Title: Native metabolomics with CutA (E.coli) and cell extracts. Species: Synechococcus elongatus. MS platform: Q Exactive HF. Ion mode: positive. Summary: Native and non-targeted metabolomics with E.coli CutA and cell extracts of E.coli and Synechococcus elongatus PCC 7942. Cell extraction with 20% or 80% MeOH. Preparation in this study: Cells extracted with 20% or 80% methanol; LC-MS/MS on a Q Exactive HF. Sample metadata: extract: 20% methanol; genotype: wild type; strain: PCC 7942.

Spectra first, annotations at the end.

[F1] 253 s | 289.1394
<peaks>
74.0971|31
84.0449|546 C4H6NO+
86.0969|999 C5H12N+
112.0391|57 C5H6NO2+ (loss of C7H15NO4)
130.0500|167 C5H8NO3+ (loss of C7H13NO3)
132.1021|264 C6H14NO2+ (loss of C6H7NO4)
158.0446|52 C6H8NO4+ (loss of C6H13NO2)
198.1124|99 C10H16NO3+ (loss of C2H5NO3)
243.1340|63 C11H19N2O4+ (loss of CH2O2)
</peaks>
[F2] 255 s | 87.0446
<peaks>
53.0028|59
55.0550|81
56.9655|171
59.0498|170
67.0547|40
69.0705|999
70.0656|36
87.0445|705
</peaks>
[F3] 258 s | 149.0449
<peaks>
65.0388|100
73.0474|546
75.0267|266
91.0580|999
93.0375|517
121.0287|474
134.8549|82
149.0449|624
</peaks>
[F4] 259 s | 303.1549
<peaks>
84.0449|222 C4H6NO+
86.0606|63 C4H8NO+
86.0969|721 C5H12N+
130.0500|999 C5H8NO3+ (loss of C8H15NO3)
132.1020|193 C6H14NO2+ (loss of C7H9NO4)
142.0499|48 C6H8NO3+ (loss of C7H15NO3)
152.1069|56 C9H14NO+ (loss of C4H9NO5)
170.1174|41 C9H16NO2+ (loss of C4H7NO4)
172.0603|68 C7H10NO4+ (loss of C6H13NO2)
198.1125|248 C10H16NO3+ (loss of C3H7NO3)
</peaks>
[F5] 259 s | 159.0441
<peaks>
55.9351|90
103.0546|666 C8H7+ (loss of C2O2)
128.9509|56
131.0492|999 C9H7O+ (loss of CO)
146.9611|55
153.9560|31
159.0441|447 precursor
</peaks>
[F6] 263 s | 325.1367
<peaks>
70.0658|41 C4H8N+
72.0814|90 C4H10N+
194.0429|198 C7H9NNaO4+ (loss of C6H13NO2)
212.0529|999 C7H11NNaO5+ (loss of C6H11NO)
220.1320|173 C11H19NNaO2+ (loss of C2H3NO4)
303.3279|48
311.9730|46
325.1366|822 precursor
</peaks>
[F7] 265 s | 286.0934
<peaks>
86.0968|48
121.0285|304 C7H5O2+ (loss of C6H7N5O)
122.0345|31
164.0567|999 C6H6N5O+ (loss of C7H6O2)
165.0646|657 C6H7N5O+•
166.0725|216 C6H8N5O+ (loss of C7H4O2)
188.9238|48
192.0508|37
210.0620|885 C7H8N5O3+ (loss of C6H4)
286.0928|274 precursor
</peaks>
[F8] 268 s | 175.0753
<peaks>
91.0545|51 C7H7+ (loss of C4H4O2)
129.0700|999 C10H9+ (loss of CH2O2)
131.0858|87 C10H11+ (loss of CO2)
147.0804|173 C10H11O+ (loss of CO)
157.0648|140 C11H9O+ (loss of H2O)
</peaks>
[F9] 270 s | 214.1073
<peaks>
55.0185|44 C3H3O+ (loss of C7H13NO3)
69.0705|408 C5H9+ (loss of C5H7NO4)
72.0449|36
73.0289|38
73.0653|49 C4H9O+ (loss of C6H7NO3)
86.0969|496 C5H12N+ (loss of C5H4O4)
97.0651|43 C6H9O+ (loss of C4H7NO3)
100.0396|999 C4H6NO2+ (loss of C6H10O2)
101.0236|111 C4H5O3+ (loss of C6H11NO)
126.0552|42 C6H8NO2+ (loss of C4H8O2)
168.1018|243 C9H14NO2+ (loss of CH2O2)
</peaks>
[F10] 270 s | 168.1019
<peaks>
69.0705|470 C5H9+ (loss of C4H5NO2)
70.0657|38
72.0447|79 C3H6NO+ (loss of C6H8O)
84.0449|38
99.0919|44
100.0397|999 C4H6NO2+ (loss of C5H8)
112.0393|49 C5H6NO2+ (loss of C4H8)
116.9661|42
168.1013|165 precursor
</peaks>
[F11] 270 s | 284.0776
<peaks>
121.0285|35
134.0463|41 C5H4N5+ (loss of C8H6O3)
135.0302|80 C5H3N4O+ (loss of C8H7NO2)
162.0410|68 C6H4N5O+ (loss of C7H6O2)
163.0250|36
180.0515|943 C6H6N5O2+ (loss of C7H4O)
181.0355|166 C6H5N4O3+ (loss of C7H5N)
208.0464|999 C7H6N5O3+ (loss of C6H4)
284.0775|657 precursor
</peaks>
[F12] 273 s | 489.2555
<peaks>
72.0814|980 C4H10N+
84.0449|786 C4H6NO+
86.0606|112 C4H8NO+
86.0969|999 C5H12N+
118.0863|437 C5H12NO2+
130.0501|285 C5H8NO3+
132.1020|362 C6H14NO2+
138.0915|122 C8H12NO+
142.0498|128 C6H8NO3+
152.1067|150 C9H14NO+
156.1017|248 C8H14NO2+
167.0815|88 C8H11N2O2+
170.1176|105 C9H16NO2+
183.1123|107 C9H15N2O2+
184.0968|501 C9H14NO3+
197.1284|146 C10H17N2O2+
198.1126|431 C10H16NO3+
223.0712|131 C10H11N2O4+
241.0821|243 C10H13N2O5+
261.1440|126 C11H21N2O5+
294.1448|176 C14H20N3O4+ (loss of C7H17NO5)
308.1606|104 C15H22N3O4+ (loss of C6H15NO5)
312.1552|303 C14H22N3O5+ (loss of C7H15NO4)
326.1701|303
354.1666|110 C16H24N3O6+ (loss of C5H13NO3)
358.1608|153 C15H24N3O7+ (loss of C6H13NO2)
372.1759|127
471.2437|584
</peaks>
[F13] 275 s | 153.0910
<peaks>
55.0186|80 C3H3O+ (loss of C6H10O)
55.0549|200 C4H7+ (loss of C5H6O2)
55.9351|35
67.0548|165 C5H7+ (loss of C4H6O2)
69.0704|64 C5H9+ (loss of C4H4O2)
79.0548|873 C6H7+ (loss of C3H6O2)
80.0581|56
81.0704|210 C6H9+ (loss of C3H4O2)
83.0497|45 C5H7O+ (loss of C4H6O)
83.0686|48
83.0857|31
91.0545|70 C7H7+ (loss of C2H6O2)
93.0704|170 C7H9+ (loss of C2H4O2)
97.0644|42 C6H9O+ (loss of C3H4O)
97.1015|132 C7H13+ (loss of C2O2)
107.0858|999 C8H11+ (loss of CH2O2)
108.0895|42
109.0654|67 C7H9O+ (loss of C2H4O)
109.1010|33
111.0804|144 C7H11O+ (loss of C2H2O)
114.9712|49
116.9665|103
117.0699|50 C9H9+ (loss of 2 H2O)
125.0963|961 C8H13O+ (loss of CO)
135.0805|376 C9H11O+ (loss of H2O)
140.9867|33
153.0909|476 precursor
</peaks>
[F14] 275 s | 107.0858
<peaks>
79.0548|999 C6H7+ (loss of C2H4)
91.0547|197 C7H7+ (loss of CH4)
95.0494|41
97.0078|48
105.0699|80
107.0858|161 precursor
</peaks>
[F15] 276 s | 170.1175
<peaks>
55.0185|98 C3H3O+ (loss of C6H13NO)
55.0549|562 C4H7+ (loss of C5H9NO2)
57.0706|197
58.0658|54 C3H8N+ (loss of C6H8O2)
67.0548|283 C5H7+ (loss of C4H9NO2)
69.0341|106 C4H5O+ (loss of C5H11NO)
69.0704|84 C5H9+ (loss of C4H7NO2)
79.0548|442 C6H7+ (loss of C3H9NO2)
81.0704|163 C6H9+ (loss of C3H7NO2)
83.0496|45 C5H7O+ (loss of C4H9NO)
83.0860|868 C6H11+ (loss of C3H5NO2)
86.0606|166 C4H8NO+ (loss of C5H8O)
92.0498|72
93.0579|60
93.0703|198 C7H9+ (loss of C2H7NO2)
97.1015|999 C7H13+ (loss of C2H3NO2)
100.0760|76
100.1124|141 C6H14N+ (loss of C3H2O2)
107.0858|784 C8H11+ (loss of CH5NO2)
109.1016|90
111.0807|49 C7H11O+ (loss of C2H5NO)
117.0701|53
124.1122|395 C8H14N+ (loss of CH2O2)
125.0962|779 C8H13O+ (loss of CH3NO)
135.0805|300 C9H11O+ (loss of H2O + NH3)
142.1227|225
153.0909|110
170.1174|341 precursor
</peaks>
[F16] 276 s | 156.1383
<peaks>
55.0549|461 C4H7+ (loss of C5H11NO)
57.0705|380 C4H9+ (loss of C5H9NO)
67.0547|101 C5H7+ (loss of C4H11NO)
69.0705|999 C5H9+ (loss of C4H9NO)
71.0860|86 C5H11+ (loss of C4H7NO)
72.0813|78 C4H10N+ (loss of C5H8O)
72.9377|110
79.0548|136 C6H7+ (loss of C3H11NO)
81.0705|356 C6H9+ (loss of C3H9NO)
83.0497|159 C5H7O+ (loss of C4H11N)
86.0605|354 C4H8NO+ (loss of C5H10)
93.0701|367 C7H9+ (loss of C2H9NO)
95.0859|276 C7H11+ (loss of C2H7NO)
97.0650|276 C6H9O+ (loss of C3H9N)
97.1015|952 C7H13+ (loss of C2H5NO)
100.0761|367 C5H10NO+ (loss of C4H8)
100.1125|418 C6H14N+ (loss of C3H4O)
110.0716|81
111.1170|273 C8H15+ (loss of CH3NO)
114.0915|103 C6H12NO+ (loss of C3H6)
114.1279|156 C7H16N+ (loss of C2H2O)
121.1014|419 C9H13+ (loss of H2O + NH3)
132.9583|308
133.0346|93
139.1116|911 C9H15O+ (loss of NH3)
150.9690|194
151.0447|75
156.1383|799 precursor
</peaks>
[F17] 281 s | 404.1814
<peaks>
70.0655|62 C4H8N+
72.0815|111 C4H10N+
83.0472|58
84.0449|112 C4H6NO+
86.0975|72 C5H12N+
110.0714|73 C5H8N3+
114.0555|72 C5H8NO2+
126.0915|126 C7H12NO+
130.0505|262 C5H8NO3+
142.0503|84 C6H8NO3+
144.0807|354 C10H10N+
146.0602|397 C9H8NO+
154.0863|633 C8H12NO2+
159.0918|175 C10H11N2+
185.0567|60 C7H9N2O4+
188.0704|999 C11H10NO2+
200.0921|123 C9H14NO4+
205.0987|94
217.0971|167 C12H13N2O2+ (loss of C8H13NO4)
225.1027|153 C14H13N2O+ (loss of C6H13NO5)
273.0397|69 C14H9O6+ (loss of C6H17N3)
359.1346|57
</peaks>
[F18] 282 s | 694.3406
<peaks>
70.0657|999 C4H8N+
84.0448|245 C4H6NO+
86.0967|141 C5H12N+
102.0554|134 C4H8NO2+
104.0910|44
116.0708|239 C5H10NO2+
129.0659|191 C5H9N2O2+
181.0966|52 C9H13N2O2+
182.8899|39
182.9890|41 C2H3N2O8+
183.1493|729 C10H19N2O+
195.0778|58
211.1440|204 C11H19N2O2+
212.1028|120 C9H14N3O3+
223.0710|51 C10H11N2O4+
223.8013|60
227.1024|312 C10H15N2O4+
240.0977|528 C10H14N3O4+
241.0819|79 C10H13N2O5+
369.1386|202
394.2354|46 C21H28N7O+
403.1606|109
449.1631|73 C15H25N6O10+
466.1902|151 C15H28N7O10+
582.0342|40
631.1905|41
</peaks>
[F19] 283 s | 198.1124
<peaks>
68.0502|102 C4H6N+ (loss of C6H10O3)
69.0705|373 C5H9+ (loss of C5H7NO3)
73.0655|37
82.0657|31
84.0449|928 C4H6NO+ (loss of C6H10O2)
85.0289|185 C4H5O2+ (loss of C6H11NO)
86.0606|547 C4H8NO+ (loss of C6H8O2)
86.0969|549 C5H12N+ (loss of C5H4O3)
87.0443|31
96.0447|339 C5H6NO+ (loss of C5H10O2)
102.0553|145 C4H8NO2+ (loss of C6H8O)
110.0602|52 C6H8NO+ (loss of C4H8O2)
112.0755|32
113.0600|32
114.0552|846 C5H8NO2+ (loss of C5H8O)
124.1124|148 C8H14N+ (loss of C2H2O3)
142.0499|236 C6H8NO3+ (loss of C4H8)
152.1070|845 C9H14NO+ (loss of CH2O2)
170.1175|999 C9H16NO2+ (loss of CO)
198.1120|387 precursor
</peaks>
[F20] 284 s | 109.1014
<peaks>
55.0549|79 C4H7+ (loss of C4H6)
67.0548|999 C5H7+ (loss of C3H6)
67.9354|57
69.0705|47 C5H9+ (loss of C3H4)
79.0547|52 C6H7+ (loss of C2H6)
81.0704|309 C6H9+ (loss of C2H4)
107.0857|40
109.1014|564 precursor
</peaks>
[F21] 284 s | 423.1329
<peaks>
84.0449|98 C4H6NO+
99.0556|38
130.0498|119 C5H8NO3+
130.0653|102 C9H8N+
145.0608|151 C5H9N2O3+
148.0215|999 C8H6NS+
150.0370|98 C8H8NS+
174.0370|122 C10H8NS+
177.0328|109
191.0635|120 C10H11N2S+
199.0709|40 C8H11N2O4+
202.0322|134 C11H8NOS+
219.0587|174 C11H11N2OS+
294.0902|154 C13H16N3O3S+ (loss of C5H7NO3)
</peaks>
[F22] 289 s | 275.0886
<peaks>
68.0249|100
84.0449|121 C4H6NO+ (loss of C7H5N5O2)
95.0357|75
140.0569|47
145.0399|499 C8H5N2O+ (loss of C3H6N4O2)
146.0600|125
163.0494|63
174.0552|55
187.0866|74
212.0566|195 C10H6N5O+ (loss of CH5NO2)
214.0716|99
257.0778|999 C11H9N6O2+ (loss of H2O)
257.1083|50
275.0886|286 precursor
</peaks>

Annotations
F1 (289.1394): C12H21N2O6+; most likely C12H20N2O6 as [M+H]+. No structure assigned.
F2 (87.0446): Unassigned.
F3 (149.0449): No annotation.
F4 (303.1549): C13H23N2O6+; most likely C13H22N2O6 as [M+H]+. No structure assigned.
Ranked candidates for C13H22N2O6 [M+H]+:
  0.19 CC(=O)NC(CCC(=O)NC(CC(C)C)C(=O)O)C(=O)O (in silico)
  0.81 none of these
F5 (159.0441): Ion formula C10H7O2+; adduct and structure open.
Ranked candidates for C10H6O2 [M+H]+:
  0.21 1,2-Naphthoquinone, O=C1C=Cc2ccccc2C1=O
  0.07 1,4-Naphthoquinone, O=C1C=CC(=O)c2ccccc21
  0.05 3-methylideneindene-1,2-dione, C=C1C(=O)C(=O)c2ccccc21
  0.67 none of these
F6 (325.1367): C13H22N2NaO6+; most likely C13H22N2O6 as [M+Na]+. No structure assigned.
F7 (286.0934): Tentative composition C13H12N5O3+. Another ion of the same compound would help confirm this.
F8 (175.0753): Ion formula C11H11O2+; adduct and structure open.
F9 (214.1073): 2-(3-carboxypropanoylamino)-3-methylpentanoic acid, CCC(C)C(NC(=O)CCC(=O)O)C(=O)O or a close isomer (C10H17NO5, [M+H-H2O]+).
Ranked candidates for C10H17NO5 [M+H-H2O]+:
  0.43 2-(3-carboxypropanoylamino)-3-methylpentanoic acid, CCC(C)C(NC(=O)CCC(=O)O)C(=O)O
  0.06 N-succinyl-leucine, CC(C)CC(NC(=O)CCC(=O)O)C(=O)O
  0.51 none of these
F10 (168.1019): Ion formula C9H14NO2+; adduct and structure open. May be an in-source fragment.
F11 (284.0776): C13H10N5O3+; most likely C13H9N5O3 as [M+H]+. No structure assigned. Class: Pteridines and derivatives.
Ranked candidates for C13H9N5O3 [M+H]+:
  0.15 Nc1nc(=O)c2nc(C(=O)c3ccc(O)cc3)cnc2[nH]1 (in silico)
  0.07 Nc1nc2nc(C(=O)c3ccc(O)cc3)cnc2c(=O)[nH]1 (in silico)
  0.78 none of these
F12 (489.2555): C21H37N4O9+; most likely C21H36N4O9 as [M+H]+. No structure assigned. Class: Carboxylic acids and derivatives.
F13 (153.0910): Ion formula C9H13O2+; adduct and structure open.
F14 (107.0858): Ion formula C8H11+; adduct and structure open.
F15 (170.1175): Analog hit: Azelaic acid | O=C(O)CCCCCCCC(=O)O | [M+H-H2O]+ | delta -0.9840 | +HN -O. Ion formula C9H16NO2+. Treat the relationship as a lead only.
F16 (156.1383): Ion formula C9H18NO+; adduct and structure open.
F17 (404.1814): C20H26N3O6+; most likely C20H25N3O6 as [M+H]+. No structure assigned.
Ranked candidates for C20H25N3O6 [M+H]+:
  0.17 CCCC(=O)NC(CCC(=O)NC(Cc1c[nH]c2ccccc12)C(=O)O)C(=O)O (in silico)
  0.83 none of these
F18 (694.3406): C31H48N7O11+; most likely C31H47N7O11 as [M+H]+. No structure assigned.
Ranked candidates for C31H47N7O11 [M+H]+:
  0.09 CCC(C)C(NC(=O)C1CCCN1C(=O)C(CCC(=O)O)NC(=O)C(CCC(N)=O)NC(=O)C1CCC(=O)N1)C(=O)N1CCCC1C(=O)O (in silico)
  0.03 CC(C)CC(NC(=O)C1CCCN1C(=O)C(CCC(=O)O)NC(=O)C(CCC(N)=O)NC(=O)C1CCC(=O)N1)C(=O)N1CCCC1C(=O)O (in silico)
  0.88 none of these
F19 (198.1124): Ion formula C10H16NO3+; adduct and structure open. Class: Carboxylic acids and derivatives.
F20 (109.1014): Ion formula C8H13+; adduct and structure open.
F21 (423.1329): C18H23N4O6S+; most likely C18H22N4O6S as [M+H]+. No structure assigned.
Ranked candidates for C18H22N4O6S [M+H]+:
  0.17 NC(CCC(=O)NC(CSc1c[nH]c2ccccc12)C(=O)NCC(=O)O)C(=O)O (in silico)
  0.03 NC(CCC(=O)NC(CSc1cc2ccccc2[nH]1)C(=O)NCC(=O)O)C(=O)O (in silico)
  0.80 none of these
F22 (275.0886): Formula only (level 4): C11H10N6O3, [M+H]+.
